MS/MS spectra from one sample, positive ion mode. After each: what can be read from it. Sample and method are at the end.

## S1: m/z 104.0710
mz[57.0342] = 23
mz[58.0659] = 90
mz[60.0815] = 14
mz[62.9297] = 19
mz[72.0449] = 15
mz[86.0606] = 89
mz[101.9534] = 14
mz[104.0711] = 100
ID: Likely formula C4H9NO2 ([M+H]+, ion C4H10NO2+). Observed at 1288 s. Collision energy 35.
Peak formulas, by exact mass: 57.0342 C3H5O+; 58.0659 C3H8N+; 60.0815 C3H10N+; 72.0449 C3H6NO+; 86.0606 C4H8NO+; 104.0711 precursor
Ranked candidates for C4H9NO2 [M+H]+: 0.46 3-aminoisobutanoic acid, CC(CN)C(=O)O; 0.54 other

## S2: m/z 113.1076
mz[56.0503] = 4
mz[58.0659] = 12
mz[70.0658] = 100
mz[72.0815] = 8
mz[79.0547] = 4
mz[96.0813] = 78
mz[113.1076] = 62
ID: Likely formula C6H12N2 ([M+H]+, ion C6H13N2+). Observed at 1272 s. Collision energy 35.
Peak formulas, by exact mass: 58.0659 C3H8N+; 70.0658 C4H8N+; 72.0815 C4H10N+; 96.0813 C6H10N+; 113.1076 precursor

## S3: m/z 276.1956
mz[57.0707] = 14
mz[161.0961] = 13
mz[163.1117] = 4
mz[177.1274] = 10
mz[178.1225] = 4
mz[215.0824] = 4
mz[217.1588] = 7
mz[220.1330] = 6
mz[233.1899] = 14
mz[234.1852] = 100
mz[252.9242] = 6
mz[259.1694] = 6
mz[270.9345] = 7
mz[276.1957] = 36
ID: The ion is C17H26NO2+. Observed at 1293 s. Collision energy 35.
Peak formulas, by exact mass: 57.0707 C4H9+; 161.0961 C11H13O+; 163.1117 C11H15O+; 177.1274 C12H17O+; 217.1588 C15H21O+; 220.1330 C13H18NO2+; 233.1899 C16H25O+; 234.1852 C15H24NO+; 259.1694 C17H23O2+; 276.1957 precursor
Ranked candidates for C17H25NO2 [M+H]+: 0.10 CC(C)(C)c1cc(C2CC(=O)N2)cc(C(C)(C)C)c1O (in silico); 0.03 3-(3,5-ditert-butyl-2-hydroxyphenyl)prop-2-enamide, CC(C)(C)c1cc(C=CC(N)=O)c(O)c(C(C)(C)C)c1; 0.87 other

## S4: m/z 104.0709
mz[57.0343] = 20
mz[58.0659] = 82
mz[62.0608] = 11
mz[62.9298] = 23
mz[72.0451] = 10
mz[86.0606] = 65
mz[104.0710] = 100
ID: Likely formula C4H9NO2 ([M+H]+, ion C4H10NO2+). Observed at 1263 s. Collision energy 35.
Peak formulas, by exact mass: 57.0343 C3H5O+; 58.0659 C3H8N+; 62.0608 C2H8NO+; 72.0451 C3H6NO+; 86.0606 C4H8NO+; 104.0710 precursor
Ranked candidates for C4H9NO2 [M+H]+: 0.46 3-aminoisobutanoic acid, CC(CN)C(=O)O; 0.54 other

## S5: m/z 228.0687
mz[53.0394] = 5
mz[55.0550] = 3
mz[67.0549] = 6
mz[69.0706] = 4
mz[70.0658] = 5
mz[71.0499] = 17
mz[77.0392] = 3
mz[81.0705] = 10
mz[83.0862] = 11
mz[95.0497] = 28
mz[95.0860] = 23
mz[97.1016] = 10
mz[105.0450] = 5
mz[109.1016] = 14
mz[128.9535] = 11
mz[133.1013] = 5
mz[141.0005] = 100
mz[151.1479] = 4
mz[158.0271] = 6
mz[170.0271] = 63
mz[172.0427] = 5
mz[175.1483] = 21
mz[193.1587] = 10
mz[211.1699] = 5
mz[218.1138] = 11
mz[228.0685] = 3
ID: Likely formula C10H13NO3S ([M+H]+, ion C10H14NO3S+). Observed at 1274 s. Collision energy 35.
Peak formulas, by exact mass: 53.0394 C4H5+; 67.0549 C5H7+; 69.0706 C5H9+; 70.0658 C4H8N+; 71.0499 C4H7O+; 81.0705 C6H9+; 83.0862 C6H11+; 95.0497 C6H7O+; 95.0860 C7H11+; 97.1016 C7H13+; 109.1016 C8H13+; 133.1013 C10H13+; 141.0005 C6H5O2S+; 158.0271 C6H8NO2S+; 170.0271 C7H8NO2S+; 172.0427 C7H10NO2S+; 228.0685 precursor
Ranked candidates for C10H13NO3S [M+H]+: 0.16 N-(3-oxobutyl)benzenesulfonamide, CC(=O)CCNS(=O)(=O)c1ccccc1; 0.84 other

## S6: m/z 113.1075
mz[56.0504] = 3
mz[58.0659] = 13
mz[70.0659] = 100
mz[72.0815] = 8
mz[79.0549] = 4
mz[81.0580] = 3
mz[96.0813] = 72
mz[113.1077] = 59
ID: Likely formula C6H12N2 ([M+H]+, ion C6H13N2+). Observed at 1261 s. Collision energy 35.
Peak formulas, by exact mass: 58.0659 C3H8N+; 70.0659 C4H8N+; 72.0815 C4H10N+; 96.0813 C6H10N+; 113.1077 precursor

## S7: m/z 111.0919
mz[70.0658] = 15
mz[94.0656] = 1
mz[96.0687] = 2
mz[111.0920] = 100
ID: The ion is C6H11N2+. Observed at 1272 s. Collision energy 35.
Peak formulas, by exact mass: 70.0658 C4H8N+; 111.0920 precursor

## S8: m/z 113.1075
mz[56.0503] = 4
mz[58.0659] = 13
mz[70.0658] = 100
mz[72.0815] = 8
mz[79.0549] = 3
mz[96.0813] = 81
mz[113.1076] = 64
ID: Likely formula C6H12N2 ([M+H]+, ion C6H13N2+). Observed at 1294 s. Collision energy 35.
Peak formulas, by exact mass: 58.0659 C3H8N+; 70.0658 C4H8N+; 72.0815 C4H10N+; 96.0813 C6H10N+; 113.1076 precursor

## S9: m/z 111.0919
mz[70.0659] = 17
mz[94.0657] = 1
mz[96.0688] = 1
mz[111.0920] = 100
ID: The ion is C6H11N2+. Observed at 1284 s. Collision energy 35.
Peak formulas, by exact mass: 70.0659 C4H8N+; 111.0920 precursor

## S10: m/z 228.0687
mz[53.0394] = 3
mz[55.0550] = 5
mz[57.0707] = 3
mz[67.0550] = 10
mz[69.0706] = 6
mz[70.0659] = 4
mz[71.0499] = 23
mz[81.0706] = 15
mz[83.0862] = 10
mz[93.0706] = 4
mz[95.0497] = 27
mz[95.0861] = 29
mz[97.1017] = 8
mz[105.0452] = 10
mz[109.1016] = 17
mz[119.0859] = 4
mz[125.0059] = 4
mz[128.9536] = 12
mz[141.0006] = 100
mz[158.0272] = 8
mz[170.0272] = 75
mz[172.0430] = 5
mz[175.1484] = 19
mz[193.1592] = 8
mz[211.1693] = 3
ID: Likely formula C10H13NO3S ([M+H]+, ion C10H14NO3S+). Observed at 1290 s. Collision energy 35.
Peak formulas, by exact mass: 55.0550 C4H7+; 67.0550 C5H7+; 69.0706 C5H9+; 71.0499 C4H7O+; 81.0706 C6H9+; 83.0862 C6H11+; 93.0706 C7H9+; 95.0497 C6H7O+; 95.0861 C7H11+; 97.1017 C7H13+; 109.1016 C8H13+; 141.0006 C6H5O2S+; 158.0272 C6H8NO2S+; 170.0272 C7H8NO2S+; 172.0430 C7H10NO2S+
Ranked candidates for C10H13NO3S [M+H]+: 0.16 N-(3-oxobutyl)benzenesulfonamide, CC(=O)CCNS(=O)(=O)c1ccccc1; 0.84 other

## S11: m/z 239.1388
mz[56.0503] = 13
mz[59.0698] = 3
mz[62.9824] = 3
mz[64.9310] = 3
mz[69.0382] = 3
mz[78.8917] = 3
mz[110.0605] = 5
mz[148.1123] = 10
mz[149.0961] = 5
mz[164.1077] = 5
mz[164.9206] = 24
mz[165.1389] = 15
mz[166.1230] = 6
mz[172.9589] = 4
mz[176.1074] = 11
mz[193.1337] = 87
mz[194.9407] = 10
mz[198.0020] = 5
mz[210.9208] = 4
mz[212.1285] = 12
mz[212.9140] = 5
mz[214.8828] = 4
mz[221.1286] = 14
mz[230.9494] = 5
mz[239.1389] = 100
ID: The ion is C12H19N2O3+. Observed at 1291 s. Collision energy 35.
Peak formulas, by exact mass: 56.0503 C3H6N+; 110.0605 C6H8NO+; 148.1123 C10H14N+; 149.0961 C10H13O+; 164.1077 C10H14NO+; 165.1389 C10H17N2+; 166.1230 C10H16NO+; 176.1074 C11H14NO+; 193.1337 C11H17N2O+; 212.1285 C11H18NO3+; 221.1286 C12H17N2O2+; 239.1389 precursor

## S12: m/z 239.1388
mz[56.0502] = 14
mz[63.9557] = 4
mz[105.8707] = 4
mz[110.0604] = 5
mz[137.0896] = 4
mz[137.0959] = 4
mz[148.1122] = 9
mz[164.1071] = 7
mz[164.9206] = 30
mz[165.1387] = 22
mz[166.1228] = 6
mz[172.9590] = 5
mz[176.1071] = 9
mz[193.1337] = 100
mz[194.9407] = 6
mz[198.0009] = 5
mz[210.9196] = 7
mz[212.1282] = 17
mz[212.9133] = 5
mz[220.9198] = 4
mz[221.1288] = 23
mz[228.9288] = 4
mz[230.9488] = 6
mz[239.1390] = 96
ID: The ion is C12H19N2O3+. Observed at 1265 s. Collision energy 35.
Peak formulas, by exact mass: 56.0502 C3H6N+; 110.0604 C6H8NO+; 148.1122 C10H14N+; 164.1071 C10H14NO+; 165.1387 C10H17N2+; 166.1228 C10H16NO+; 176.1071 C11H14NO+; 193.1337 C11H17N2O+; 212.1282 C11H18NO3+; 221.1288 C12H17N2O2+; 239.1390 precursor

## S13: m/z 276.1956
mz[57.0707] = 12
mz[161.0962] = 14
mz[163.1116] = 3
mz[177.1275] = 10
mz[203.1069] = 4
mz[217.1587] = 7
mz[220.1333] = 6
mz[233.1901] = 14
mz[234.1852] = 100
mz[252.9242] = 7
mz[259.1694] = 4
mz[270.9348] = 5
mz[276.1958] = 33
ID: The ion is C17H26NO2+. Observed at 1271 s. Collision energy 35.
Peak formulas, by exact mass: 57.0707 C4H9+; 161.0962 C11H13O+; 177.1275 C12H17O+; 203.1069 C13H15O2+; 217.1587 C15H21O+; 220.1333 C13H18NO2+; 233.1901 C16H25O+; 234.1852 C15H24NO+; 259.1694 C17H23O2+; 276.1958 precursor

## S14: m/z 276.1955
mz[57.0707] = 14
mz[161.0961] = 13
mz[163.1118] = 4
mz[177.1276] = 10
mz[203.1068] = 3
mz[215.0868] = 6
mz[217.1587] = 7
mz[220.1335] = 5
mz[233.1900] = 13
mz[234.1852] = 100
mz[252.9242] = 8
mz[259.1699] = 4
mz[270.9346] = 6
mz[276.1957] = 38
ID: The ion is C17H26NO2+. Observed at 1282 s. Collision energy 35.
Peak formulas, by exact mass: 57.0707 C4H9+; 161.0961 C11H13O+; 163.1118 C11H15O+; 177.1276 C12H17O+; 217.1587 C15H21O+; 220.1335 C13H18NO2+; 233.1900 C16H25O+; 234.1852 C15H24NO+; 259.1699 C17H23O2+; 276.1957 precursor
Ranked candidates for C17H25NO2 [M+H]+: 0.10 CC(C)(C)c1cc(C2CC(=O)N2)cc(C(C)(C)C)c1O (in silico); 0.03 3-(3,5-ditert-butyl-2-hydroxyphenyl)prop-2-enamide, CC(C)(C)c1cc(C=CC(N)=O)c(O)c(C(C)(C)C)c1; 0.87 other

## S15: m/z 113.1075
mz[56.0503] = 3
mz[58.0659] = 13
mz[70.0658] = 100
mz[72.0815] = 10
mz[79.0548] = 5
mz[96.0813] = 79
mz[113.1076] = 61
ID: Likely formula C6H12N2 ([M+H]+, ion C6H13N2+). Observed at 1283 s. Collision energy 35.
Peak formulas, by exact mass: 58.0659 C3H8N+; 70.0658 C4H8N+; 72.0815 C4H10N+; 96.0813 C6H10N+; 113.1076 precursor

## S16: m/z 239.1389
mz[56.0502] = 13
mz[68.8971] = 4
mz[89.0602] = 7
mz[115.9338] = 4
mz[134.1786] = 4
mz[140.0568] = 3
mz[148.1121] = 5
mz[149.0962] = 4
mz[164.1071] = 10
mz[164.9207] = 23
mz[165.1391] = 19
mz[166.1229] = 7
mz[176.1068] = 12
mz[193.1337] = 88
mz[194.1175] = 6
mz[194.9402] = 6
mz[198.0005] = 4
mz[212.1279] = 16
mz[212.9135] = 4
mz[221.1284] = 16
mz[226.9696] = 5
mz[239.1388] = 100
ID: The ion is C12H19N2O3+. Observed at 1277 s. Collision energy 35.
Peak formulas, by exact mass: 56.0502 C3H6N+; 148.1121 C10H14N+; 149.0962 C10H13O+; 164.1071 C10H14NO+; 165.1391 C10H17N2+; 166.1229 C10H16NO+; 176.1068 C11H14NO+; 193.1337 C11H17N2O+; 194.1175 C11H16NO2+; 212.1279 C11H18NO3+; 221.1284 C12H17N2O2+; 239.1388 precursor
Ranked candidates for C12H18N2O3 [M+H]+: 0.04 O=C(O)C1C2CNCC(C2)C2CCCC(=O)N21; 0.04 2-amino-6-(2-formyl-5-methylpyrrol-1-yl)hexanoic acid, Cc1ccc(C=O)n1CCCCC(N)C(=O)O (in silico); 0.03 O=C(O)C1CC2(CN1)CC1(CCCC1)NC2=O; 0.89 other

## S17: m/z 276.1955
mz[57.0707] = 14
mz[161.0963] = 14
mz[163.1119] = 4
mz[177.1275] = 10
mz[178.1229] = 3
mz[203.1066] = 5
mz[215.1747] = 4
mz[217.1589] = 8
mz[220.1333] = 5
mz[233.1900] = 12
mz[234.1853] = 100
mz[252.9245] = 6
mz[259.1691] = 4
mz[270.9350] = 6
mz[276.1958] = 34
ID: The ion is C17H26NO2+. Observed at 1260 s. Collision energy 35.
Peak formulas, by exact mass: 57.0707 C4H9+; 161.0963 C11H13O+; 177.1275 C12H17O+; 203.1066 C13H15O2+; 217.1589 C15H21O+; 220.1333 C13H18NO2+; 233.1900 C16H25O+; 234.1853 C15H24NO+; 276.1958 precursor
Ranked candidates for C17H25NO2 [M+H]+: 0.10 CC(C)(C)c1cc(C2CC(=O)N2)cc(C(C)(C)C)c1O (in silico); 0.03 3-(3,5-ditert-butyl-2-hydroxyphenyl)prop-2-enamide, CC(C)(C)c1cc(C=CC(N)=O)c(O)c(C(C)(C)C)c1; 0.87 other

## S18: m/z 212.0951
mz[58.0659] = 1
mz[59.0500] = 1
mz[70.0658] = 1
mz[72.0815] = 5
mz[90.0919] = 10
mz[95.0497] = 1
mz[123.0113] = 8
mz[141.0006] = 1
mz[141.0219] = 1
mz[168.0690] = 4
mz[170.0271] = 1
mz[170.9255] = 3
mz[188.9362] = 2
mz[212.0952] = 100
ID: The ion is C7H18NO4S+. Observed at 1272 s. Collision energy 35.
Peak formulas, by exact mass: 58.0659 C3H8N+; 59.0500 C3H7O+; 70.0658 C4H8N+; 72.0815 C4H10N+; 90.0919 C4H12NO+; 95.0497 C6H7O+; 123.0113 C3H7O3S+; 141.0219 C3H9O4S+; 168.0690 C5H14NO3S+; 212.0952 precursor
Ranked candidates for C7H17NO4S [M+H]+: 0.30 C[N+](C)(CCO)CCCS(=O)(=O)[O-]; 0.70 other

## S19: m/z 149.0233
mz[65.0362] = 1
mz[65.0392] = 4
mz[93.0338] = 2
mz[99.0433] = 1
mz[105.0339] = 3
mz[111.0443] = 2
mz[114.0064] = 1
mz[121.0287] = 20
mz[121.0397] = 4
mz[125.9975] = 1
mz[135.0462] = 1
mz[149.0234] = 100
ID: The ion is C8H5O3+. Observed at 1277 s. Collision energy 35.
Peak formulas, by exact mass: 65.0392 C5H5+; 93.0338 C6H5O+; 105.0339 C7H5O+; 121.0287 C7H5O2+; 149.0234 precursor

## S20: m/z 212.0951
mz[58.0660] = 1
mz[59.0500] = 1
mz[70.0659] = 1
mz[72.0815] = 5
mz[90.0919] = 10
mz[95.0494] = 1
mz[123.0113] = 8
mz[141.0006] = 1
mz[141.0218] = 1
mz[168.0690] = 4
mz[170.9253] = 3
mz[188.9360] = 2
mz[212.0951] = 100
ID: The ion is C7H18NO4S+. Class: Organic sulfonic acids and derivatives. Observed at 1285 s. Collision energy 35.
Peak formulas, by exact mass: 58.0660 C3H8N+; 59.0500 C3H7O+; 70.0659 C4H8N+; 72.0815 C4H10N+; 90.0919 C4H12NO+; 95.0494 C6H7O+; 123.0113 C3H7O3S+; 141.0218 C3H9O4S+; 168.0690 C5H14NO3S+; 212.0951 precursor
Ranked candidates for C7H17NO4S [M+H]+: 0.30 C[N+](C)(CCO)CCCS(=O)(=O)[O-]; 0.70 other

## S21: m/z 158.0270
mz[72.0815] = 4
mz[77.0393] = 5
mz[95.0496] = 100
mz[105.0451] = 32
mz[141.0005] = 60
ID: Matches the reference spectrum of Benzenesulfonamide. Formula C6H7NO2S, ion [M+H]+, structure N=S(=O)(O)c1ccccc1. Observed at 1292 s. Collision energy 35.
Peak formulas, by exact mass: 77.0393 C6H5+ phenyl; 95.0496 C6H7O+; 141.0005 C6H5O2S+

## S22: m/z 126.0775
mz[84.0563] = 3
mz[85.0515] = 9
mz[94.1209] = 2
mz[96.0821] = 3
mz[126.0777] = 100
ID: The ion is C4H8N5+. Observed at 1270 s. Collision energy 35.
Peak formulas, by exact mass: 84.0563 C3H6N3+; 126.0777 precursor

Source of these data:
Acquired on: Q Exactive
Sample: treatment: 13C7,15N-labelled homarine; material: marine particulate matter on filter; time: 24 hours; method: HILIC positive mode DDA; dose: 90 nM; setting: Puget Sound seawater, 8 m depth, summer; latitude and longitude as deposited: 48.15 N, 123.01 W
Dataset: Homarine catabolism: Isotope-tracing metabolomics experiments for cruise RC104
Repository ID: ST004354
